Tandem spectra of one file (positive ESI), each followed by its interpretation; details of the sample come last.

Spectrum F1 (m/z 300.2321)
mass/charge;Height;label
93.0703;46;C7H9+
105.0702;108;C8H9+
121.0649;624;C8H9O+
125.0961;35;C8H13O+
150.1276;30;C10H16N+
164.1434;35;C11H18N+
180.1746;350;C12H22N+
228.1382;37;C15H18NO+
270.1853;27;C18H24NO+
300.2318;1000;precursor
Interpretation: Ion formula C20H30NO+; adduct and structure open. Estimated probability 0.99. Retention time: 3.0 min.

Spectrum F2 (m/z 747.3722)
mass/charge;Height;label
70.0658;1000;C4H8N+
86.0970;272;C5H12N+
116.0707;83;C5H10NO2+
136.0758;83;C8H10NO+
233.1286;478;C13H17N2O2+
261.1241;152;C14H17N2O3+
303.3134;37;
303.3448;38;
376.1861;54;
747.3725;29;precursor
Interpretation: Ion formula C39H51N6O9+; adduct and structure open. Likely class: Polypeptides. Estimated probability 0.98. Retention time: 2.8 min.

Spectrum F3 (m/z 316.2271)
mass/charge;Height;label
69.0705;238;C5H9+
105.0703;143;C8H9+
121.0650;1000;C8H9O+
136.0619;122;
196.1695;102;C12H22NO+
196.1889;84;
217.9710;81;
246.1850;205;C16H24NO+
270.1860;61;C18H24NO+
316.2255;326;precursor
Interpretation: Ion formula C20H30NO2+; adduct and structure open. Likely class: Phenols. Estimated probability 0.99. Retention time: 2.8 min.

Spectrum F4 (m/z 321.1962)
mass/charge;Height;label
70.0658;16;
91.0547;46;C7H7+
93.0704;80;C7H9+
105.0702;162;C8H9+
121.0650;848;C8H9O+
144.0805;48;C10H10N+
201.1068;19;
201.1171;28;
201.1387;887;C13H17N2+
321.1964;1000;precursor
Interpretation: Ion formula C21H25N2O+; adduct and structure open. Estimated probability 0.99. Retention time: 2.9 min.

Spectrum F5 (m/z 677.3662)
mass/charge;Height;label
70.0658;1000;C4H8N+
120.0812;99;C8H10N+
127.0867;85;C6H11N2O+
155.0815;104;C7H11N2O2+
183.1496;103;C10H19N2O+
211.1433;60;
217.1336;230;C13H17N2O+
229.1547;314;C11H21N2O3+
302.1482;52;
303.3300;146;
Interpretation: C36H49N6O7+; most likely C36H48N6O7 as [M+H]+. No structure assigned. Estimated probability 0.97. Retention time: 2.9 min.

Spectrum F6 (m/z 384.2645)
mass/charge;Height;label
105.0701;42;C8H9+
121.0653;31;C8H9O+
226.1331;46;
254.1645;141;
255.1852;182;
257.2010;40;C17H25N2+
270.1964;247;C17H24N3+
303.3157;25;
340.2755;67;C22H34N3+
384.2647;1000;precursor
Interpretation: Ion formula C23H34N3O2+; adduct and structure open. This ion alone may not settle the call. Estimated probability 0.97. Retention time: 2.9 min.

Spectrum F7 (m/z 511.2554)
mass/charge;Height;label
60.0053;18;
70.0657;343;C4H8N+
114.0364;18;
130.0651;173;C9H8N+
227.1178;882;C14H15N2O+
229.1548;99;C11H21N2O3+
255.0886;19;
255.1126;1000;C15H15N2O2+
283.1076;292;C16H15N2O3+
303.3383;49;
Interpretation: C27H35N4O6+; most likely C27H34N4O6 as [M+H]+. No structure assigned. Estimated probability 0.95. Retention time: 3.1 min.

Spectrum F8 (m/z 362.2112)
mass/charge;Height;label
70.0657;41;C4H8N+
91.0547;36;C7H7+
93.0703;90;C7H9+
103.0543;31;
121.0650;839;C8H9O+
136.0617;24;
172.1333;31;
242.1538;809;C16H20NO+
303.3399;31;
362.2112;1000;precursor
Interpretation: Ion formula C24H28NO2+; adduct and structure open. Estimated probability 0.99. Retention time: 3.0 min.

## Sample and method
Organism or sample type: Staphylococcus
MS platform: Q Exactive HF
Preparation in this study: Butanol extraction of culture supernatant; LC-MS/MS on Q Exactive HF.
Medium: BHI
Project: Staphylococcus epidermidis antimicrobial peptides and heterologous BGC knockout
